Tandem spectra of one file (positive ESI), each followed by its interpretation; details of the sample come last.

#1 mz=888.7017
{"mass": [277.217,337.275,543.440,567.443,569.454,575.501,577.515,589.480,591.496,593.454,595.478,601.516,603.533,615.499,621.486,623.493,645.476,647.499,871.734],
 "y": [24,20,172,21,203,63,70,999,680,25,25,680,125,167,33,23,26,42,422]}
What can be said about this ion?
Best ion formula, uncertain: C57H94NO6+. Retention time: 9.5 min.
Peaks:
  m/z 615.499 C39H67O5+
  m/z 603.533 C39H71O4+
  m/z 601.516 C39H69O4+
  m/z 591.496 C37H67O5+
  m/z 589.480 C37H65O5+
  m/z 575.501 C37H67O4+
  m/z 543.440 C35H59O4+

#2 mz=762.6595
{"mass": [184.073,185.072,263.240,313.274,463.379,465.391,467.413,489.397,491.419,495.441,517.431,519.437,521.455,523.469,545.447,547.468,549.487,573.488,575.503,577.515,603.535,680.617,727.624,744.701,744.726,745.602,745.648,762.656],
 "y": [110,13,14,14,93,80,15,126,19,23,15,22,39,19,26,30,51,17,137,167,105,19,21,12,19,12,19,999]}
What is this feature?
Level 3: TG 44:3 | C47H84O6 | [M+NH4]+. Retention time: 9.5 min.
Peaks:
  m/z 762.656 C47H88NO6+ (precursor)
  m/z 727.624 C47H83O5+
  m/z 680.617 C42H82NO5+
  m/z 603.535 C39H71O4+
  m/z 575.503 C37H67O4+
  m/z 573.488 C37H65O4+
  m/z 549.487 C35H65O4+
  m/z 545.447 C34H59NO4+•
  m/z 521.455 C33H61O4+
  m/z 495.441 C31H59O4+
  m/z 489.397 C31H53O4+
  m/z 467.413 C29H55O4+
  m/z 463.379 C29H51O4+
  m/z 313.274 C19H37O3+

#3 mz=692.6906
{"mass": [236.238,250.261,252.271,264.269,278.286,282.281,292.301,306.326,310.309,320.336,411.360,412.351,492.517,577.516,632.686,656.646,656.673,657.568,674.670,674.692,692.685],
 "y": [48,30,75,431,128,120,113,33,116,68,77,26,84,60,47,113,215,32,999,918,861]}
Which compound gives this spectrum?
ceramide; Cer 18:1;O2/27:0; C45H89NO3; [M+H]+. Double-bond positions are not determined. Retention time: 9.5 min.
Peaks:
  m/z 692.685 C45H90NO3+ (precursor)
  m/z 656.673 C45H86NO+
  m/z 656.646 C45H84O2+•
  m/z 492.517 C33H66NO+
  m/z 310.309 C20H40NO+
  m/z 292.301 C20H38N+
  m/z 282.281 C18H36NO+
  m/z 278.286 C19H36N+
  m/z 264.269 C18H34N+
  m/z 252.271 C17H34N+
  m/z 236.238 C16H30N+

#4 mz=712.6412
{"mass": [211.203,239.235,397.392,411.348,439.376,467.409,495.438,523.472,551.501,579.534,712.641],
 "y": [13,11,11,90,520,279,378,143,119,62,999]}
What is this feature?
Level 3: TG 40:0 | C43H82O6 | [M+NH4]+. Sum composition; the individual chains are not resolved. Retention time: 9.5 min.
Peaks:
  m/z 712.641 C43H86NO6+ (precursor)
  m/z 579.534 C37H71O4+
  m/z 551.501 C35H67O4+
  m/z 523.472 C33H63O4+
  m/z 467.409 C29H55O4+
  m/z 411.348 C25H47O4+

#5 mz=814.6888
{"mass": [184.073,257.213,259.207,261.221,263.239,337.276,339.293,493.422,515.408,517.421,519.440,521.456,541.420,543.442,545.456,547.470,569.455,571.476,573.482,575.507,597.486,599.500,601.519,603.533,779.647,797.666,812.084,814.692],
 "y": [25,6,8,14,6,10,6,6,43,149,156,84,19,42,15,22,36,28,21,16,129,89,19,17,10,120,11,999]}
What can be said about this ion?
Level 3: TG 48:5 | C51H88O6 | [M+NH4]+. Retention time: 9.6 min.
Peaks:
  m/z 814.692 C51H92NO6+ (precursor)
  m/z 797.666 C51H89O6+
  m/z 603.533 C39H71O4+
  m/z 601.519 C39H69O4+
  m/z 597.486 C39H65O4+
  m/z 575.507 C37H67O4+
  m/z 571.476 C37H63O4+
  m/z 569.455 C37H61O4+
  m/z 547.470 C35H63O4+
  m/z 545.456 C35H61O4+
  m/z 543.442 C35H59O4+
  m/z 521.456 C33H61O4+
  m/z 519.440 C33H59O4+
  m/z 515.408 C33H55O4+
  m/z 337.276 C21H37O3+
  m/z 263.239 C18H31O+
  m/z 261.221 C18H29O+
  m/z 259.207 C18H27O+

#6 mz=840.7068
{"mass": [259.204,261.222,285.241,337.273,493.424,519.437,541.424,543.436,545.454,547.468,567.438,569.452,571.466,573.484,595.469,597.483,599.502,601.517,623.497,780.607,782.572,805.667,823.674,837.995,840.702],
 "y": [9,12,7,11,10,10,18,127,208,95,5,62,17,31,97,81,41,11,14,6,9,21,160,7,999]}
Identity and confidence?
Formula only (level 4): ion C53H94NO6+; adduct uncertain. Retention time: 9.6 min.
Peaks:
  m/z 840.702 C53H94NO6+ (precursor)
  m/z 805.667 C53H89O5+
  m/z 601.517 C39H69O4+
  m/z 599.502 C39H67O4+
  m/z 541.424 C35H57O4+
  m/z 493.424 C31H57O4+
  m/z 337.273 C21H37O3+
  m/z 261.222 C18H29O+

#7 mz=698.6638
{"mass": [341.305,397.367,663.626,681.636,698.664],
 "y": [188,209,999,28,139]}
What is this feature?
[M+NH4]+ of DG 18:0_22:0, C43H84O5 (rule-based lipid annotation). Retention time: 9.6 min.
Peaks:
  m/z 698.664 C43H88NO5+ (precursor)
  m/z 663.626 C43H83O4+
  m/z 397.367 C25H49O3+
  m/z 341.305 C21H41O3+

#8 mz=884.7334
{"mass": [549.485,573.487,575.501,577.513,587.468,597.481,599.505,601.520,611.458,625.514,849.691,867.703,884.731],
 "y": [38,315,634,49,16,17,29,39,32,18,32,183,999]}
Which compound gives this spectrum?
Ion formula C55H98NO7+; adduct and structure open. Likely class: Glycerolipids. Retention time: 9.6 min.
Peaks:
  m/z 884.731 C55H98NO7+ (precursor)
  m/z 601.520 C39H69O4+
  m/z 599.505 C39H67O4+
  m/z 575.501 C37H67O4+
  m/z 573.487 C37H65O4+

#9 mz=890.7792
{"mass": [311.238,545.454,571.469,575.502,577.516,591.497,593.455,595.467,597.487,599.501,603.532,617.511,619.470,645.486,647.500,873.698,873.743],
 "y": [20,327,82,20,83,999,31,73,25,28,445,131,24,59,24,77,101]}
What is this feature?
Ion C55H104NO7+, likely [M+NH4]+ of C55H100O7; structure open. Likely class: Glycerolipids. Retention time: 9.6 min.
Peaks:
  m/z 603.532 C39H71O4+
  m/z 591.497 C37H67O5+
  m/z 545.454 C35H61O4+

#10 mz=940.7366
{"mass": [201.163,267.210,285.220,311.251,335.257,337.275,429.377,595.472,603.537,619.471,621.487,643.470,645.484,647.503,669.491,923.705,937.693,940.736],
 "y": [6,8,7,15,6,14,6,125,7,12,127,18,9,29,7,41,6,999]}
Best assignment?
Ion formula C61H98NO6+; adduct and structure open. Retention time: 9.7 min.
Peaks:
  m/z 940.736 C61H98NO6+ (precursor)
  m/z 669.491 C45H65O4+
  m/z 647.503 C43H67O4+
  m/z 643.470 C43H63O4+
  m/z 621.487 C41H65O4+
  m/z 619.471 C41H63O4+
  m/z 603.537 C39H71O4+
  m/z 595.472 C39H63O4+
  m/z 429.377 C29H49O2+
  m/z 337.275 C21H37O3+
  m/z 335.257 C21H35O3+
  m/z 285.220 C20H29O+
  m/z 267.210 C20H27+
  m/z 201.163 C15H21+

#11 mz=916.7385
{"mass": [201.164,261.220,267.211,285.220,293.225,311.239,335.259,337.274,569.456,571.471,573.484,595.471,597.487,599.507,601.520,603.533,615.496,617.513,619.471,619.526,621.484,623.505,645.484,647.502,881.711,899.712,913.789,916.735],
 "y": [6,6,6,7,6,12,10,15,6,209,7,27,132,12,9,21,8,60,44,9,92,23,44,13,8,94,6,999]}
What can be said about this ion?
triacylglycerol; TG 56:10; C59H94O6; [M+NH4]+. Retention time: 9.7 min.
Peaks:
  m/z 916.735 C59H98NO6+ (precursor)
  m/z 899.712 C59H95O6+
  m/z 647.502 C43H67O4+
  m/z 623.505 C41H67O4+
  m/z 619.471 C41H63O4+
  m/z 617.513 C39H69O5+
  m/z 603.533 C39H71O4+
  m/z 601.520 C39H69O4+
  m/z 599.507 C39H67O4+
  m/z 597.487 C39H65O4+
  m/z 595.471 C39H63O4+
  m/z 571.471 C37H63O4+
  m/z 337.274 C21H37O3+
  m/z 335.259 C21H35O3+
  m/z 311.239 C22H31O+

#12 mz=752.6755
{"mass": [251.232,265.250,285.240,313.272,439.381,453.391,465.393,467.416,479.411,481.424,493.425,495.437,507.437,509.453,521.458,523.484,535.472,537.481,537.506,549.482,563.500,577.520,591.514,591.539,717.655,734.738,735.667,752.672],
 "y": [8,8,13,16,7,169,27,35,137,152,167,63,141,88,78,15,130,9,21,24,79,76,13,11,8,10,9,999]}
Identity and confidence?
[M+NH4]+ of TG 43:1, C46H86O6 (rule-based lipid annotation). Retention time: 9.7 min.
Peaks:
  m/z 752.672 C46H90NO6+ (precursor)
  m/z 591.539 C38H71O4+
  m/z 577.520 C37H69O4+
  m/z 535.472 C34H63O4+
  m/z 521.458 C33H61O4+
  m/z 493.425 C31H57O4+
  m/z 481.424 C30H57O4+
  m/z 479.411 C30H55O4+
  m/z 465.393 C29H53O4+
  m/z 439.381 C27H51O4+

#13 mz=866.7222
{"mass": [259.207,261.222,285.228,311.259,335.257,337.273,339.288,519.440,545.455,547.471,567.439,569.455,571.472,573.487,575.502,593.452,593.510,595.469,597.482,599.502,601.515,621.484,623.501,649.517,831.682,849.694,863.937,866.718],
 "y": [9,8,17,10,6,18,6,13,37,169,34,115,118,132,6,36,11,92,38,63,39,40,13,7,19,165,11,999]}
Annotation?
Lipid: TG 52:7 (C55H92O6, [M+NH4]+). Retention time: 9.7 min.
Peaks:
  m/z 866.718 C55H96NO6+ (precursor)
  m/z 849.694 C55H93O6+
  m/z 649.517 C43H69O4+
  m/z 623.501 C41H67O4+
  m/z 599.502 C39H67O4+
  m/z 573.487 C37H65O4+
  m/z 571.472 C37H63O4+
  m/z 569.455 C37H61O4+
  m/z 567.439 C37H59O4+
  m/z 547.471 C35H63O4+
  m/z 545.455 C35H61O4+
  m/z 519.440 C33H59O4+
  m/z 337.273 C21H37O3+
  m/z 311.259 C19H35O3+
  m/z 261.222 C18H29O+
  m/z 259.207 C18H27O+

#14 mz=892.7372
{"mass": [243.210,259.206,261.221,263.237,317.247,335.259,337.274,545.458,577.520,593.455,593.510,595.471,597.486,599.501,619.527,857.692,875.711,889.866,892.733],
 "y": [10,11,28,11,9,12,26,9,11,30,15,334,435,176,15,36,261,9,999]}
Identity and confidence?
triacylglycerol; TG 54:8; C57H94O6; [M+NH4]+. Retention time: 9.7 min.
Peaks:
  m/z 892.733 C57H98NO6+ (precursor)
  m/z 875.711 C57H95O6+
  m/z 599.501 C39H67O4+
  m/z 597.486 C39H65O4+
  m/z 595.471 C39H63O4+
  m/z 593.455 C39H61O4+
  m/z 337.274 C21H37O3+
  m/z 261.221 C18H29O+

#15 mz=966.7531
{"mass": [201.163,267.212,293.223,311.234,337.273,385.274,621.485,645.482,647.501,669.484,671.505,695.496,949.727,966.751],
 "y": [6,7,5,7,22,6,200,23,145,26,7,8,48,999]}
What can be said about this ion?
[M+NH4]+ of TG 60:13, C63H96O6 (rule-based lipid annotation). Retention time: 9.7 min.
Peaks:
  m/z 966.751 C63H100NO6+ (precursor)
  m/z 949.727 C63H97O6+
  m/z 647.501 C43H67O4+
  m/z 621.485 C41H65O4+
  m/z 337.273 C21H37O3+

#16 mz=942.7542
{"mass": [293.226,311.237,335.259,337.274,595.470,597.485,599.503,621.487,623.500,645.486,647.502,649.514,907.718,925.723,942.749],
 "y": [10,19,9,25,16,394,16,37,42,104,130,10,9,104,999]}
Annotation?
Ion formula C61H100NO6+; adduct and structure open. Likely class: Glycerolipids. Retention time: 9.8 min.
Peaks:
  m/z 942.749 C61H100NO6+ (precursor)
  m/z 647.502 C43H67O4+
  m/z 645.486 C43H65O4+
  m/z 621.487 C41H65O4+
  m/z 599.503 C39H67O4+
  m/z 597.485 C39H65O4+
  m/z 595.470 C39H63O4+
  m/z 337.274 C21H37O3+
  m/z 311.237 C22H31O+

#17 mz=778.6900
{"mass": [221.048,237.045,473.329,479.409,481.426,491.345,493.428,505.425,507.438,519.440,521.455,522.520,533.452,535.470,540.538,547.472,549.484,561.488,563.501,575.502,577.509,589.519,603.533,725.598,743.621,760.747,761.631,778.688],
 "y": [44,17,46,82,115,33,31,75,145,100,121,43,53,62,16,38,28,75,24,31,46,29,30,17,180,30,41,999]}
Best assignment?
Formula only (level 4): ion C48H92NO6+; adduct uncertain. Retention time: 9.8 min.
Peaks:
  m/z 778.688 C48H92NO6+ (precursor)
  m/z 603.533 C39H71O4+
  m/z 589.519 C38H69O4+
  m/z 577.509 C36H67NO4+•
  m/z 575.502 C37H67O4+
  m/z 563.501 C36H67O4+
  m/z 561.488 C36H65O4+
  m/z 547.472 C35H63O4+
  m/z 540.538 C34H70NO3+
  m/z 535.470 C34H63O4+
  m/z 521.455 C33H61O4+
  m/z 519.440 C33H59O4+
  m/z 505.425 C32H57O4+
  m/z 493.428 C31H57O4+
  m/z 481.426 C30H57O4+
  m/z 479.409 C30H55O4+

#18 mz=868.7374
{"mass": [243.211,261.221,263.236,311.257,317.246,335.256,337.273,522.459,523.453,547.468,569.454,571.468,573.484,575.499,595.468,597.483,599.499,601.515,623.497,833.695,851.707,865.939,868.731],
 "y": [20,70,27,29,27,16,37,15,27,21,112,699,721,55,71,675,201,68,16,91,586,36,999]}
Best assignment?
Formula only (level 4): ion C55H98NO6+; adduct uncertain. Retention time: 9.9 min.
Peaks:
  m/z 868.731 C55H98NO6+ (precursor)
  m/z 337.273 C21H37O3+
  m/z 311.257 C19H35O3+
  m/z 261.221 C18H29O+

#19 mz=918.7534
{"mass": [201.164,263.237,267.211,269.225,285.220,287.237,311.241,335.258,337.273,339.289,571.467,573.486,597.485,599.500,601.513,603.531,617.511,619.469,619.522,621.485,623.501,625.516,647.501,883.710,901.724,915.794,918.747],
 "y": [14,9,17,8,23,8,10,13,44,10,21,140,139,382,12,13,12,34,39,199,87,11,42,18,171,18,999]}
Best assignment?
[M+NH4]+ of TG 56:9, C59H96O6 (rule-based lipid annotation). Sum composition; the individual chains are not resolved. Retention time: 9.9 min.
Peaks:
  m/z 918.747 C59H100NO6+ (precursor)
  m/z 901.724 C59H97O6+
  m/z 647.501 C43H67O4+
  m/z 623.501 C41H67O4+
  m/z 621.485 C41H65O4+
  m/z 619.522 C38H69NO5+•
  m/z 573.486 C37H65O4+
  m/z 337.273 C21H37O3+
  m/z 285.220 C20H29O+
  m/z 267.211 C20H27+

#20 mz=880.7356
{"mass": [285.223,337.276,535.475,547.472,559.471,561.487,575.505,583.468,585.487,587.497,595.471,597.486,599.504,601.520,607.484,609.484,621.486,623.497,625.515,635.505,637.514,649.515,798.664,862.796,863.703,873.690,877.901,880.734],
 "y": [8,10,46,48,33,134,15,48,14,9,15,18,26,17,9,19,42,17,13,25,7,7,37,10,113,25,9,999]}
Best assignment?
Ion formula C56H98NO6+; adduct and structure open. Likely class: Glycerolipids. Retention time: 9.9 min.
Peaks:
  m/z 880.734 C56H98NO6+ (precursor)
  m/z 798.664 C50H88NO6+
  m/z 635.505 C42H67O4+
  m/z 621.486 C41H65O4+
  m/z 601.520 C39H69O4+
  m/z 599.504 C39H67O4+
  m/z 597.486 C39H65O4+
  m/z 595.471 C39H63O4+
  m/z 585.487 C38H65O4+
  m/z 575.505 C37H67O4+
  m/z 561.487 C36H65O4+
  m/z 559.471 C36H63O4+
  m/z 547.472 C35H63O4+
  m/z 535.475 C34H63O4+
  m/z 337.276 C21H37O3+
  m/z 285.223 C20H29O+

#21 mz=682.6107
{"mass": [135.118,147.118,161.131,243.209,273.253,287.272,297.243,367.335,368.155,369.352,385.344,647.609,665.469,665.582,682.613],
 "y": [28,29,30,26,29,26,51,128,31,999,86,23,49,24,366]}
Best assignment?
[M+NH4]+ of CE 18:2;O, C45H76O3. Retention time: 9.9 min.
Peaks:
  m/z 682.613 C45H80NO3+ (precursor)
  m/z 369.352 C27H45+
  m/z 367.335 C27H43+
  m/z 297.243 C18H33O3+

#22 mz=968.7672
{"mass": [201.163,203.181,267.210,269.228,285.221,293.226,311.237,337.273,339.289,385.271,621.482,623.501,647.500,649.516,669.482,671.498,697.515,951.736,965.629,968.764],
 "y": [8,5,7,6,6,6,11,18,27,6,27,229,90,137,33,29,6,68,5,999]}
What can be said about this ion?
Precursor ion composition C63H102NO6+; no structure assigned. Retention time: 9.9 min.
Peaks:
  m/z 968.764 C63H102NO6+ (precursor)
  m/z 669.482 C44H63NO4+•
  m/z 623.501 C41H67O4+
  m/z 339.289 C21H39O3+
  m/z 337.273 C21H37O3+
  m/z 311.237 C22H31O+

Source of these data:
Source: Homo sapiens
Sample metadata: method: positive mode QTOF; material: fasted plasma; clinical group: healthy control
Study: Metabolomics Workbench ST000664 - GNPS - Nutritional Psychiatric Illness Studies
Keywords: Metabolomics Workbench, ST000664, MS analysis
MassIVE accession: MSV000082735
